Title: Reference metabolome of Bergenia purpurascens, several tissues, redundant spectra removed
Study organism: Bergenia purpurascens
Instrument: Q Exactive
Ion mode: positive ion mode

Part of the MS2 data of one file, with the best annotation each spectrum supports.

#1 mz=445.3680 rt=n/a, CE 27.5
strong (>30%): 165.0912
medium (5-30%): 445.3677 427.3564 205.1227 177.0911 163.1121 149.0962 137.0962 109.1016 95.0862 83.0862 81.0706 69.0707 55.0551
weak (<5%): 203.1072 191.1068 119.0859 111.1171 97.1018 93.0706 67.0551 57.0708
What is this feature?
Ion formula C29H49O3+; adduct and structure open. Estimated probability 1.00.
Peak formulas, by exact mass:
  445.3677: precursor
  427.3564: C29H47O2+ (loss of H2O)
  205.1227: C13H17O2+
  191.1068: C12H15O2+
  177.0911: C11H13O2+
  165.0912: C10H13O2+
  163.1121: C11H15O+
  149.0962: C10H13O+
  137.0962: C9H13O+
  109.1016: C8H13+
  97.1018: C7H13+
  95.0862: C7H11+
  83.0862: C6H11+
  81.0706: C6H9+
  69.0707: C5H9+
  67.0551: C5H7+
  57.0708: C4H9+
  55.0551: C4H7+

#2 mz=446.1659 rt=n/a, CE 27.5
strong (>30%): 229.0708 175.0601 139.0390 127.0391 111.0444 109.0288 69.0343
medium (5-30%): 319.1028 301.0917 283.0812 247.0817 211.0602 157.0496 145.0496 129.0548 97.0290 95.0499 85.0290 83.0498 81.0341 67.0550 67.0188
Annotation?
Ion C19H28NO11+, likely [M+NH4]+ of C19H24O11; structure open. Estimated probability 0.98.
Peak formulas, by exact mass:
  319.1028: C13H19O9+ (loss of C6H9NO2)
  301.0917: C13H17O8+ (loss of C6H11NO3)
  283.0812: C13H15O7+ (loss of C6H13NO4)
  247.0817: C10H15O7+ (loss of C9H13NO4)
  229.0708: C10H13O6+
  211.0602: C10H11O5+
  175.0601: C7H11O5+
  157.0496: C7H9O4+
  145.0496: C6H9O4+
  139.0390: C7H7O3+
  129.0548: C6H9O3+
  127.0391: C6H7O3+
  111.0444: C6H7O2+
  109.0288: C6H5O2+
  97.0290: C5H5O2+
  95.0499: C6H7O+
  85.0290: C4H5O2+
  83.0498: C5H7O+
  81.0341: C5H5O+
  69.0343: C4H5O+
  67.0550: C5H7+
  67.0188: C4H3O+

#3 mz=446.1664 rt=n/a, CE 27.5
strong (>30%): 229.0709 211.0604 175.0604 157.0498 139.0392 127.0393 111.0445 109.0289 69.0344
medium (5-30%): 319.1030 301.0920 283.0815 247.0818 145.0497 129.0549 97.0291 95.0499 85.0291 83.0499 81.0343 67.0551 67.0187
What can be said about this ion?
Ion C19H28NO11+, likely [M+NH4]+ of C19H24O11; structure open. Estimated probability 0.98.
Peak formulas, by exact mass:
  319.1030: C13H19O9+ (loss of C6H9NO2)
  301.0920: C13H17O8+ (loss of C6H11NO3)
  283.0815: C13H15O7+ (loss of C6H13NO4)
  247.0818: C10H15O7+ (loss of C9H13NO4)
  229.0709: C10H13O6+
  211.0604: C10H11O5+
  175.0604: C7H11O5+
  157.0498: C7H9O4+
  145.0497: C6H9O4+
  139.0392: C7H7O3+
  129.0549: C6H9O3+
  127.0393: C6H7O3+
  111.0445: C6H7O2+
  109.0289: C6H5O2+
  97.0291: C5H5O2+
  95.0499: C6H7O+
  85.0291: C4H5O2+
  83.0499: C5H7O+
  81.0343: C5H5O+
  69.0344: C4H5O+
  67.0551: C5H7+
  67.0187: C4H3O+

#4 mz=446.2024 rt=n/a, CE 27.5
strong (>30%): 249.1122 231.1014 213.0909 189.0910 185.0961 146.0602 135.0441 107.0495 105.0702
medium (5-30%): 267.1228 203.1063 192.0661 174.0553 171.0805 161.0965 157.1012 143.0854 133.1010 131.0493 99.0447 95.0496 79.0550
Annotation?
Ion formula C20H32NO10+; adduct and structure open. Estimated probability 1.00.
Peak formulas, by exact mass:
  267.1228: C14H19O5+ (loss of C6H13NO5)
  249.1122: C14H17O4+ (loss of C6H15NO6)
  231.1014: C14H15O3+
  213.0909: C14H13O2+
  203.1063: C13H15O2+
  192.0661: C10H10NO3+
  189.0910: C12H13O2+
  185.0961: C13H13O+
  174.0553: C10H8NO2+
  171.0805: C12H11O+
  161.0965: C11H13O+
  157.1012: C12H13+
  143.0854: C11H11+
  135.0441: C8H7O2+
  133.1010: C10H13+
  131.0493: C9H7O+
  107.0495: C7H7O+
  105.0702: C8H9+
  99.0447: C5H7O2+
  95.0496: C6H7O+
  79.0550: C6H7+

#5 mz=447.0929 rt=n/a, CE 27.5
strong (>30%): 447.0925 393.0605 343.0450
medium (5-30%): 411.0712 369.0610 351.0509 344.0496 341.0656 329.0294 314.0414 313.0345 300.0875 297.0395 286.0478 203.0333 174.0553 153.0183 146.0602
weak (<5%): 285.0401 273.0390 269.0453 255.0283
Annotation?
Ion C21H19O11+, likely [M+H]+ of C21H18O11; structure open. Estimated probability 0.99.
Peak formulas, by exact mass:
  447.0925: precursor
  411.0712: C21H15O9+ (loss of 2 H2O)
  393.0605: C21H13O8+ (loss of 3 H2O)
  369.0610: C19H13O8+ (loss of C2H6O3)
  351.0509: C19H11O7+ (loss of C2H8O4)
  343.0450: C17H11O8+ (loss of C4H8O3)
  341.0656: C18H13O7+ (loss of C3H6O4)
  329.0294: C16H9O8+ (loss of C5H10O3)
  313.0345: C16H9O7+ (loss of C5H10O4)
  297.0395: C16H9O6+ (loss of C5H10O5)
  285.0401: C15H9O6+ (loss of C6H10O5)
  273.0390: C14H9O6+ (loss of C7H10O5)
  269.0453: C15H9O5+ (loss of C6H10O6)
  203.0333: C11H7O4+
  153.0183: C7H5O4+

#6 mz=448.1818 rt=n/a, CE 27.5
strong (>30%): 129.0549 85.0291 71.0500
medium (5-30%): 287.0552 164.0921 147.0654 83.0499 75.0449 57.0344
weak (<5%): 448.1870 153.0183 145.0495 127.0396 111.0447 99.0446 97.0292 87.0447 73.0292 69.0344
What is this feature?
Ion C19H30NO11+, likely [M+NH4]+ of C19H26O11; structure open. Estimated probability 0.99.
Peak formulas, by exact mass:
  164.0921: C6H14NO4+
  153.0183: C7H5O4+
  147.0654: C6H11O4+
  145.0495: C6H9O4+
  129.0549: C6H9O3+
  127.0396: C6H7O3+
  111.0447: C6H7O2+
  97.0292: C5H5O2+
  85.0291: C4H5O2+
  83.0499: C5H7O+
  75.0449: C3H7O2+
  71.0500: C4H7O+
  57.0344: C3H5O+
Structure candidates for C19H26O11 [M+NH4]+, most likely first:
  CC1OC(OCC2OC(OC(=O)c3ccccc3)C(O)C(O)C2O)C(O)C(O)C1O (in silico) 0.11
  something else 0.89

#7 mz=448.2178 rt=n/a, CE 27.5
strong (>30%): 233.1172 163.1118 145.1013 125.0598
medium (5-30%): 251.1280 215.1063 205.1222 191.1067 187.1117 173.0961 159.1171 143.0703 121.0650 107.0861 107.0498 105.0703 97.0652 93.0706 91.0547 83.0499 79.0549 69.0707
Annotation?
Ion C20H34NO10+, likely [M+NH4]+ of C20H30O10; structure open. Estimated probability 0.99.
Peak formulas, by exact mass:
  251.1280: C14H19O4+ (loss of C6H15NO6)
  233.1172: C14H17O3+
  215.1063: C14H15O2+
  205.1222: C13H17O2+
  191.1067: C12H15O2+
  187.1117: C13H15O+
  173.0961: C12H13O+
  163.1118: C11H15O+
  159.1171: C12H15+
  145.1013: C11H13+
  143.0703: C7H11O3+
  125.0598: C7H9O2+
  121.0650: C8H9O+
  107.0861: C8H11+
  107.0498: C7H7O+
  105.0703: C8H9+
  97.0652: C6H9O+
  93.0706: C7H9+
  91.0547: C7H7+
  83.0499: C5H7O+
  79.0549: C6H7+
  69.0707: C5H9+
Structure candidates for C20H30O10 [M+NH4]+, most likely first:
  CC(C=CC(=O)O)=CC=CCC(OC1OC(CO)C(O)C(O)C1O)C(C)CC(=O)O 0.41
  something else 0.59

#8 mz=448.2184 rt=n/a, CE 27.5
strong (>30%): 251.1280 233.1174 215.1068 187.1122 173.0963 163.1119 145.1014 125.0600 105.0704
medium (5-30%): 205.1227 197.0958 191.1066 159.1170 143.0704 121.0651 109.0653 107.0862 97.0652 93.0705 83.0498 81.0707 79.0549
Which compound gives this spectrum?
Ion C20H34NO10+, likely [M+NH4]+ of C20H30O10; structure open. Estimated probability 0.97.
Peak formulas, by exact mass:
  251.1280: C14H19O4+ (loss of C6H15NO6)
  233.1174: C14H17O3+
  215.1068: C14H15O2+
  205.1227: C13H17O2+
  197.0958: C14H13O+
  191.1066: C12H15O2+
  187.1122: C13H15O+
  173.0963: C12H13O+
  163.1119: C11H15O+
  159.1170: C12H15+
  145.1014: C11H13+
  143.0704: C7H11O3+
  125.0600: C7H9O2+
  121.0651: C8H9O+
  109.0653: C7H9O+
  107.0862: C8H11+
  105.0704: C8H9+
  97.0652: C6H9O+
  93.0705: C7H9+
  83.0498: C5H7O+
  81.0707: C6H9+
  79.0549: C6H7+
Structure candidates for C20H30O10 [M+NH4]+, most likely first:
  CC(C=CC(=O)O)=CC=CCC(OC1OC(CO)C(O)C(O)C1O)C(C)CC(=O)O 0.41
  something else 0.59

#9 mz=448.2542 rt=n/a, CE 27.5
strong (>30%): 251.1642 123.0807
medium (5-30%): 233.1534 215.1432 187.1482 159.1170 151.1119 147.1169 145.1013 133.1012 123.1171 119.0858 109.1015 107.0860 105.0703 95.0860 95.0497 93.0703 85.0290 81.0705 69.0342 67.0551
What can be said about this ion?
Ion C21H38NO9+, likely [M+NH4]+ of C21H34O9; structure open. Estimated probability 0.98.
Peak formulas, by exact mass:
  251.1642: C15H23O3+ (loss of C6H15NO6)
  233.1534: C15H21O2+
  215.1432: C15H19O+
  187.1482: C14H19+
  159.1170: C12H15+
  151.1119: C10H15O+
  147.1169: C11H15+
  145.1013: C11H13+
  133.1012: C10H13+
  123.1171: C9H15+
  123.0807: C8H11O+
  119.0858: C9H11+
  109.1015: C8H13+
  107.0860: C8H11+
  105.0703: C8H9+
  95.0860: C7H11+
  95.0497: C6H7O+
  93.0703: C7H9+
  85.0290: C4H5O2+
  81.0705: C6H9+
  69.0342: C4H5O+
  67.0551: C5H7+

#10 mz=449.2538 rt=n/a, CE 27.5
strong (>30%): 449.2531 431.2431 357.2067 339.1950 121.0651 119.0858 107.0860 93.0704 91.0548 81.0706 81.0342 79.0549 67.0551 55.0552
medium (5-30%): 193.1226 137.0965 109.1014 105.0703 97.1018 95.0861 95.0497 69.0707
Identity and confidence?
Ion formula C25H37O7+; adduct and structure open. Estimated probability 0.99.
Peak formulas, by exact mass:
  449.2531: precursor
  431.2431: C25H35O6+ (loss of H2O)
  357.2067: C22H29O4+ (loss of C3H8O3)
  339.1950: C22H27O3+ (loss of C3H10O4)
  193.1226: C12H17O2+
  137.0965: C9H13O+
  121.0651: C8H9O+
  119.0858: C9H11+
  109.1014: C8H13+
  107.0860: C8H11+
  105.0703: C8H9+
  97.1018: C7H13+
  95.0861: C7H11+
  95.0497: C6H7O+
  93.0704: C7H9+
  91.0548: C7H7+
  81.0706: C6H9+
  81.0342: C5H5O+
  79.0549: C6H7+
  69.0707: C5H9+
  67.0551: C5H7+
  55.0552: C4H7+

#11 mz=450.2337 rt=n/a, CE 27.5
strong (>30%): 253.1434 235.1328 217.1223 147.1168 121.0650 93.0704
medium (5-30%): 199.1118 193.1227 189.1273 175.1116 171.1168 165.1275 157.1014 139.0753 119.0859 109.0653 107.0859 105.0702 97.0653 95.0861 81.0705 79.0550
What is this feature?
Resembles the [M+NH4]+ spectrum of Atractyloside A (CC(C)(OC1OC(CO)C(O)C(O)C1O)C1CCC(O)(CO)C2CC(=O)C(C)(O)C2C1, m/z 466.2647); the precursor differs by -CH4. 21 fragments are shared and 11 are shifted. Formula C20H32O10, [M+NH4]+. The link is tentative.
Peak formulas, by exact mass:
  253.1434: C14H21O4+ (loss of C6H15NO6)
  235.1328: C14H19O3+
  217.1223: C14H17O2+
  199.1118: C14H15O+
  189.1273: C13H17O+
  175.1116: C12H15O+
  171.1168: C13H15+
  157.1014: C12H13+
  147.1168: C11H15+
  121.0650: C8H9O+
  119.0859: C9H11+
  109.0653: C7H9O+
  107.0859: C8H11+
  105.0702: C8H9+
  97.0653: C6H9O+
  95.0861: C7H11+
  93.0704: C7H9+
  81.0705: C6H9+
  79.0550: C6H7+

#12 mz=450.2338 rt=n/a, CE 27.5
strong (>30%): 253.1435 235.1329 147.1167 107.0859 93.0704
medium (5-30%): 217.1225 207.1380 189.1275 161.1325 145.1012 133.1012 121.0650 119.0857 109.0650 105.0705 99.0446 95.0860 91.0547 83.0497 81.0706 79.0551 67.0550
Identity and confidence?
Ion C20H36NO10+, likely [M+NH4]+ of C20H32O10; structure open. Estimated probability 0.94.
Peak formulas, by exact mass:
  253.1435: C14H21O4+ (loss of C6H15NO6)
  235.1329: C14H19O3+
  217.1225: C14H17O2+
  207.1380: C13H19O2+
  189.1275: C13H17O+
  161.1325: C12H17+
  147.1167: C11H15+
  145.1012: C11H13+
  133.1012: C10H13+
  121.0650: C8H9O+
  119.0857: C9H11+
  109.0650: C7H9O+
  107.0859: C8H11+
  105.0705: C8H9+
  99.0446: C5H7O2+
  95.0860: C7H11+
  93.0704: C7H9+
  91.0547: C7H7+
  83.0497: C5H7O+
  81.0706: C6H9+
  79.0551: C6H7+
  67.0550: C5H7+
